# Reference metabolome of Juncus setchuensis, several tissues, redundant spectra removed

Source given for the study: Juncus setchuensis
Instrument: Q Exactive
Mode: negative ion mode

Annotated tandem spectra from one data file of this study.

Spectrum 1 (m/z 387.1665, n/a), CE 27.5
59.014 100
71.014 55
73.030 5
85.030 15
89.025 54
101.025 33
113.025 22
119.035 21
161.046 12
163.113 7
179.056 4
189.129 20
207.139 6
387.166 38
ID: Ion C18H27O9-, likely [M-H]- of C18H28O9; structure open. Likely class: Fatty Acyls. Estimated probability 0.96.
Peaks:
387.166: C18H27O9- precursor
207.139: C13H19O2-
189.129: C13H17O-
179.056: C6H11O6-
163.113: C11H15O-
161.046: C6H9O5-
119.035: C4H7O4-
113.025: C5H5O3-
101.025: C4H5O3-
89.025: C3H5O3-
85.030: C4H5O2-
73.030: C3H5O2-
71.014: C3H3O2-
59.014: C2H3O2-
Candidates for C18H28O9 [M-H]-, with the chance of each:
12:4+3O fatty acyl hexoside, O=C(O)CC1CCC(=O)C1CC=CCCOC1OC(CO)C(O)C(O)C1O, p=0.30
CC=CC(CC1C(=O)CCC1CC(=O)O)OC1OC(CO)C(O)C(O)C1O, p=0.07
beta-Glucopyranosyl-11-hydroxyjasmonic acid, CC(C=CCC1C(=O)CCC1CC(=O)O)OC1OC(CO)C(O)C(O)C1O, p=0.05
O=C(O)CC1CCC(=O)C1CC=CCCOC1C(CO)OC(O)C(O)C1O, p=0.04
CCC=CCC1C(=O)CC(OC2OC(CO)C(O)C(O)C2O)C1CC(=O)O, p=0.04
none of these, p=0.50

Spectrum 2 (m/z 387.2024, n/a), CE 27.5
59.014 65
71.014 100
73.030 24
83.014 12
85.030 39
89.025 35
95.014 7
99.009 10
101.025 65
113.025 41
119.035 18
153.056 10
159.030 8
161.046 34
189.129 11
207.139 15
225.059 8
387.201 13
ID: Ion C19H31O8-, likely [M-H]- of C19H32O8; structure open. Estimated probability 0.97.
Peaks:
387.201: C19H31O8- precursor
207.139: C13H19O2-
189.129: C13H17O-
161.046: C6H9O5-
159.030: C6H7O5-
153.056: C8H9O3-
119.035: C4H7O4-
113.025: C5H5O3-
101.025: C4H5O3-
99.009: C4H3O3-
95.014: C5H3O2-
89.025: C3H5O3-
85.030: C4H5O2-
83.014: C4H3O2-
73.030: C3H5O2-
71.014: C3H3O2-
59.014: C2H3O2-

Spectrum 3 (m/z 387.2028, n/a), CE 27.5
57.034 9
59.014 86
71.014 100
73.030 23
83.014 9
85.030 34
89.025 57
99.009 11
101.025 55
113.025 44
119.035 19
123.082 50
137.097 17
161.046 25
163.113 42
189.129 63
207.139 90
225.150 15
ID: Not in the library, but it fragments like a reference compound (CC(CCC1C(C(=O)O)=CC(=O)CC1(C)C)OC1OC(CO)C(O)C(O)C1O) offset by -13.9793 = +H2 -O. Formula C19H32O8, [M-H]-. The link is tentative.
Peaks:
207.139: C13H19O2-
161.046: C6H9O5-
123.082: C8H11O-
119.035: C4H7O4-
113.025: C5H5O3-
101.025: C4H5O3-
99.009: C4H3O3-
89.025: C3H5O3-
85.030: C4H5O2-
83.014: C4H3O2-
73.030: C3H5O2-
71.014: C3H3O2-
59.014: C2H3O2-
57.034: C3H5O-

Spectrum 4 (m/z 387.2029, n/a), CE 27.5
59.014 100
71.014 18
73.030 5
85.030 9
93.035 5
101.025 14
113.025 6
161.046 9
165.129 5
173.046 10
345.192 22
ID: Ion C19H31O8-, likely [M-H]- of C19H32O8; structure open. Estimated probability 0.96.
Peaks:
345.192: C17H29O7- loss of C2H2O
173.046: C7H9O5-
165.129: C11H17O-
161.046: C6H9O5-
113.025: C5H5O3-
101.025: C4H5O3-
93.035: C6H5O-
85.030: C4H5O2-
73.030: C3H5O2-
71.014: C3H3O2-
59.014: C2H3O2-

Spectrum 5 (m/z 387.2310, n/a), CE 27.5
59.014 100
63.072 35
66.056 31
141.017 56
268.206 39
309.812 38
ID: No annotation.

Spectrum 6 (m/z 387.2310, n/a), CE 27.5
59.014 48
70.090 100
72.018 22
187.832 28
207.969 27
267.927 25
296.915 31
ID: No confident match or formula.

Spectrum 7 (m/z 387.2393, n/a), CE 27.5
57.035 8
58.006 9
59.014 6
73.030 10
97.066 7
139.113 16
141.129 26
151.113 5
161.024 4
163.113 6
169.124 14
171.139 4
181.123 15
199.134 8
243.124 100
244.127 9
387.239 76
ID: Tentative composition C20H35O7-. Estimated probability 0.85.
Peaks:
387.239: C20H35O7- precursor
243.124: C12H19O5-
199.134: C11H19O3-
181.123: C11H17O2-
171.139: C10H19O2-
169.124: C10H17O2-
163.113: C11H15O-
161.024: C9H5O3-
151.113: C10H15O-
141.129: C9H17O-
139.113: C9H15O-
97.066: C6H9O-
73.030: C3H5O2-
59.014: C2H3O2-
57.035: C3H5O-

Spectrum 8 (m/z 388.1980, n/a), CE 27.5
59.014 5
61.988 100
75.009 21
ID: The ion is best explained as C18H30NO8-.
Peaks:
75.009: C2H3O3-
59.014: C2H3O2-

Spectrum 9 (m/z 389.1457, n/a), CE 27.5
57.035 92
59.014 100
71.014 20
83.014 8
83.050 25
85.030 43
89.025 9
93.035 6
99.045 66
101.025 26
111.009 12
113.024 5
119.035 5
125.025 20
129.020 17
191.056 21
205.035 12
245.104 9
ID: Ion C17H25O10-, likely [M-H]- of C17H26O10; structure open. Estimated probability 0.89.
Peaks:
245.104: C11H17O6-
205.035: C7H9O7-
191.056: C7H11O6-
129.020: C5H5O4-
125.025: C6H5O3-
119.035: C4H7O4-
113.024: C5H5O3-
111.009: C5H3O3-
101.025: C4H5O3-
99.045: C5H7O2-
93.035: C6H5O-
89.025: C3H5O3-
85.030: C4H5O2-
83.050: C5H7O-
83.014: C4H3O2-
71.014: C3H3O2-
59.014: C2H3O2-
57.035: C3H5O-

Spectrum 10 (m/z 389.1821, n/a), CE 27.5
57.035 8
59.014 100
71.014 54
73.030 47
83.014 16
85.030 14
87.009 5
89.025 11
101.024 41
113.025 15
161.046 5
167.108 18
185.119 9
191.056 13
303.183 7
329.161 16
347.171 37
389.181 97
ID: Composition C18H29O9-; not identified further. Estimated probability 1.00.
Peaks:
389.181: C18H29O9- precursor
347.171: C16H27O8- loss of C2H2O
329.161: C16H25O7- loss of C2H4O2
303.183: C15H27O6- loss of C3H2O3
191.056: C7H11O6-
185.119: C10H17O3-
167.108: C10H15O2-
161.046: C6H9O5-
113.025: C5H5O3-
101.024: C4H5O3-
89.025: C3H5O3-
87.009: C3H3O3-
85.030: C4H5O2-
83.014: C4H3O2-
73.030: C3H5O2-
71.014: C3H3O2-
59.014: C2H3O2-
57.035: C3H5O-

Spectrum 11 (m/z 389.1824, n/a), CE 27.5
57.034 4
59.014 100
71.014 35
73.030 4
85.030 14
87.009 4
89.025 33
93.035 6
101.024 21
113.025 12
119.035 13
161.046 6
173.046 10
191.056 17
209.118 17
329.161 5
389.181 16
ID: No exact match. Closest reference: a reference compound, CC1=C(COC2OC(CO)C(O)C(O)C2O)C(C(CO)C(=O)O)CC1 ([M-H]- 361.1504), shifted by +28.0313 (+C2H4). Ion C18H29O9-, neutral C18H30O9. The formula is firmer than the structure.
Peaks:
389.181: C18H29O9- precursor
209.118: C12H17O3-
161.046: C6H9O5-
119.035: C4H7O4-
113.025: C5H5O3-
101.024: C4H5O3-
89.025: C3H5O3-
87.009: C3H3O3-
85.030: C4H5O2-
73.030: C3H5O2-
71.014: C3H3O2-
59.014: C2H3O2-
57.034: C3H5O-

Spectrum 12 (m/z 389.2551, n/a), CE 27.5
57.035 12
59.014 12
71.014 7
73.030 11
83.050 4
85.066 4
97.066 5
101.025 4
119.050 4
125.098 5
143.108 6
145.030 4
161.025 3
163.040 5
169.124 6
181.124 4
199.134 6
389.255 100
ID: Tentative composition C20H37O7-. Estimated probability 0.89.
Peaks:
389.255: C20H37O7- precursor
199.134: C11H19O3-
181.124: C11H17O2-
169.124: C10H17O2-
163.040: C9H7O3-
161.025: C9H5O3-
145.030: C9H5O2-
143.108: C8H15O2-
125.098: C8H13O-
119.050: C8H7O-
101.025: C4H5O3-
97.066: C6H9O-
85.066: C5H9O-
83.050: C5H7O-
73.030: C3H5O2-
71.014: C3H3O2-
59.014: C2H3O2-
57.035: C3H5O-

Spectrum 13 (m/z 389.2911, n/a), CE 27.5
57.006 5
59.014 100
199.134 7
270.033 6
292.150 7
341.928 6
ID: Composition C21H41O6-; not identified further. Estimated probability 0.96.
Peaks:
199.134: C11H19O3-
59.014: C2H3O2-

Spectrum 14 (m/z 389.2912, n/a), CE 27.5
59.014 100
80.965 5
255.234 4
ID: Composition C21H41O6-; not identified further. Estimated probability 1.00.
Peaks:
255.234: C16H31O2-
59.014: C2H3O2-

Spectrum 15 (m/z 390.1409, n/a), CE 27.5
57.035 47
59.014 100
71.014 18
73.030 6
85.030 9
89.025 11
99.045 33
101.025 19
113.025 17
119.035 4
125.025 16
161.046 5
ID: Ion C16H24NO10-, likely [M-H]- of C16H25NO10; structure open. Estimated probability 0.92.
Peaks:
161.046: C6H9O5-
125.025: C6H5O3-
119.035: C4H7O4-
113.025: C5H5O3-
101.025: C4H5O3-
99.045: C5H7O2-
89.025: C3H5O3-
85.030: C4H5O2-
73.030: C3H5O2-
71.014: C3H3O2-
59.014: C2H3O2-
57.035: C3H5O-

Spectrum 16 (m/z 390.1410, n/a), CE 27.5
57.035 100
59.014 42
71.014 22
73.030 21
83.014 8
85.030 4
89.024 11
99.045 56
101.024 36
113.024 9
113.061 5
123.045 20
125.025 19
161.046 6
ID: Composition C16H24NO10-; not identified further. Estimated probability 0.99.
Peaks:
161.046: C6H9O5-
125.025: C6H5O3-
123.045: C7H7O2-
113.061: C6H9O2-
113.024: C5H5O3-
101.024: C4H5O3-
99.045: C5H7O2-
89.024: C3H5O3-
85.030: C4H5O2-
83.014: C4H3O2-
73.030: C3H5O2-
71.014: C3H3O2-
59.014: C2H3O2-
57.035: C3H5O-

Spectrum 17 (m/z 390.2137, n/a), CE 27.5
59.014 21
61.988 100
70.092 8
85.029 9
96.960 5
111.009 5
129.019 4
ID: The ion is best explained as C18H32NO8-.
Peaks:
129.019: C5H5O4-
111.009: C5H3O3-
85.029: C4H5O2-
59.014: C2H3O2-

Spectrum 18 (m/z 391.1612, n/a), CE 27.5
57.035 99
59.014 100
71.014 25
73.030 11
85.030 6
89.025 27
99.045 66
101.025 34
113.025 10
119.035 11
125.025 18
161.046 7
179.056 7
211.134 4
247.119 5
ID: Ion C17H27O10-, likely [M-H]- of C17H28O10; structure open. Likely class: Saccharolipids. Estimated probability 0.99.
Peaks:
247.119: C11H19O6-
211.134: C12H19O3-
179.056: C6H11O6-
161.046: C6H9O5-
125.025: C6H5O3-
119.035: C4H7O4-
113.025: C5H5O3-
101.025: C4H5O3-
99.045: C5H7O2-
89.025: C3H5O3-
85.030: C4H5O2-
73.030: C3H5O2-
71.014: C3H3O2-
59.014: C2H3O2-
57.035: C3H5O-
Candidates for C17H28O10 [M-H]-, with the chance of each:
CC(C)=CCOC1OC(COC(=O)CC(C)(O)CC(=O)O)C(O)C(O)C1O (in silico), p=0.08
C=CC(C)(C)OC1OC(COC(=O)CC(C)(O)CC(=O)O)C(O)C(O)C1O (in silico), p=0.07
none of these, p=0.85

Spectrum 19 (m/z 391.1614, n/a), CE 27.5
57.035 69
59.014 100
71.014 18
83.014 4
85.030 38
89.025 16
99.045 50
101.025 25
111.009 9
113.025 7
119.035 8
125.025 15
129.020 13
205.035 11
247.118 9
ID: Ion C17H27O10-, likely [M-H]- of C17H28O10; structure open. Likely class: Saccharolipids. Estimated probability 0.98.
Peaks:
205.035: C7H9O7-
129.020: C5H5O4-
125.025: C6H5O3-
119.035: C4H7O4-
113.025: C5H5O3-
111.009: C5H3O3-
101.025: C4H5O3-
99.045: C5H7O2-
89.025: C3H5O3-
85.030: C4H5O2-
83.014: C4H3O2-
71.014: C3H3O2-
59.014: C2H3O2-
57.035: C3H5O-
Candidates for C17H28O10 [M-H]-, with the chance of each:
CC(C)=CCOC1OC(COC(=O)CC(C)(O)CC(=O)O)C(O)C(O)C1O (in silico), p=0.08
C=CC(C)(C)OC1OC(COC(=O)CC(C)(O)CC(=O)O)C(O)C(O)C1O (in silico), p=0.07
none of these, p=0.85

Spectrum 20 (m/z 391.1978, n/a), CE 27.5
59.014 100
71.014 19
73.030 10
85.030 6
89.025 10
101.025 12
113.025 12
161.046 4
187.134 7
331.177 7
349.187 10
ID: Composition C18H31O9-; not identified further. Estimated probability 1.00.
Peaks:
349.187: C16H29O8- loss of C2H2O
331.177: C16H27O7- loss of C2H4O2
187.134: C10H19O3-
161.046: C6H9O5-
113.025: C5H5O3-
101.025: C4H5O3-
89.025: C3H5O3-
85.030: C4H5O2-
73.030: C3H5O2-
71.014: C3H3O2-
59.014: C2H3O2-

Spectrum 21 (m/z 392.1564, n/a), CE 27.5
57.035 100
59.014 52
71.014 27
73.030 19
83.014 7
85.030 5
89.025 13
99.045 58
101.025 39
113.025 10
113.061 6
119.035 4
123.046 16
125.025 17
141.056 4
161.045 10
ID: Composition C16H26NO10-; not identified further. Estimated probability 1.00.
Peaks:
161.045: C6H9O5-
141.056: C7H9O3-
125.025: C6H5O3-
123.046: C7H7O2-
119.035: C4H7O4-
113.061: C6H9O2-
113.025: C5H5O3-
101.025: C4H5O3-
99.045: C5H7O2-
89.025: C3H5O3-
85.030: C4H5O2-
83.014: C4H3O2-
73.030: C3H5O2-
71.014: C3H3O2-
59.014: C2H3O2-
57.035: C3H5O-

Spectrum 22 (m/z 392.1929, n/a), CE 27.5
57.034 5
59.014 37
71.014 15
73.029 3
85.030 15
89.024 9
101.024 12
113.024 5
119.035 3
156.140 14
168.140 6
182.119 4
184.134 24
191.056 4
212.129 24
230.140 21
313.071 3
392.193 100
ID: Composition C17H30NO9-; not identified further. Estimated probability 0.98.
Peaks:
392.193: C17H30NO9- precursor
230.140: C11H20NO4-
212.129: C11H18NO3-
191.056: C7H11O6-
184.134: C10H18NO2-
182.119: C10H16NO2-
168.140: C10H18NO-
156.140: C9H18NO-
119.035: C4H7O4-
113.024: C5H5O3-
101.024: C4H5O3-
89.024: C3H5O3-
85.030: C4H5O2-
73.029: C3H5O2-
71.014: C3H3O2-
59.014: C2H3O2-
57.034: C3H5O-

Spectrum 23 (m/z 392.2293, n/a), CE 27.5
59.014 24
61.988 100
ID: Composition C18H34NO8-; not identified further. Estimated probability 0.92.
Peaks:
59.014: C2H3O2-

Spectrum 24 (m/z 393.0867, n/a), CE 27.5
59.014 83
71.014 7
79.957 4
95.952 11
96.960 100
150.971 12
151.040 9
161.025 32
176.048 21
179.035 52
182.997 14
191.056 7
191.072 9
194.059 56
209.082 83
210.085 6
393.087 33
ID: Level 4: C15H22O10S | [M-H]-.
Peaks:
393.087: C15H21O10S- precursor
209.082: C11H13O4-
194.059: C10H10O4-•
191.072: C11H11O3-
191.056: C7H11O6-
182.997: C4H7O6S-
179.035: C9H7O4-
176.048: C10H8O3-•
161.025: C9H5O3-
151.040: C8H7O3-
150.971: C3H3O5S-
96.960: HO4S-
71.014: C3H3O2-
59.014: C2H3O2-

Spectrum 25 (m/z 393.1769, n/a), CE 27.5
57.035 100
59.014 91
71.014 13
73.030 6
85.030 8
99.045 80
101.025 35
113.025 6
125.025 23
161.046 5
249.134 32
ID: Composition C17H29O10-; not identified further. Likely class: Saccharolipids. Estimated probability 1.00.
Peaks:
249.134: C11H21O6-
161.046: C6H9O5-
125.025: C6H5O3-
113.025: C5H5O3-
101.025: C4H5O3-
99.045: C5H7O2-
85.030: C4H5O2-
73.030: C3H5O2-
71.014: C3H3O2-
59.014: C2H3O2-
57.035: C3H5O-

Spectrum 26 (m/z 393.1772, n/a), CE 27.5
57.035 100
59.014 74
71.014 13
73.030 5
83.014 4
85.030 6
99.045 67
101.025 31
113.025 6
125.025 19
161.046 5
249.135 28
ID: Composition C17H29O10-; not identified further. Likely class: Saccharolipids. Estimated probability 1.00.
Peaks:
249.135: C11H21O6-
161.046: C6H9O5-
125.025: C6H5O3-
113.025: C5H5O3-
101.025: C4H5O3-
99.045: C5H7O2-
85.030: C4H5O2-
83.014: C4H3O2-
73.030: C3H5O2-
71.014: C3H3O2-
59.014: C2H3O2-
57.035: C3H5O-

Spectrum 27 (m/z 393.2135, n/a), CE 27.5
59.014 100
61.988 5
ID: Not annotated.

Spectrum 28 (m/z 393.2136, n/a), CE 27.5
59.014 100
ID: Level 4: C18H33O9-.
Peaks:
59.014: C2H3O2-

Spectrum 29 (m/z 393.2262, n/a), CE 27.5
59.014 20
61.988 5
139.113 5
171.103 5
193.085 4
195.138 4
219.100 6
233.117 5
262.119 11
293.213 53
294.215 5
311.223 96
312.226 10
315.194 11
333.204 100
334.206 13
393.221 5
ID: Not annotated.
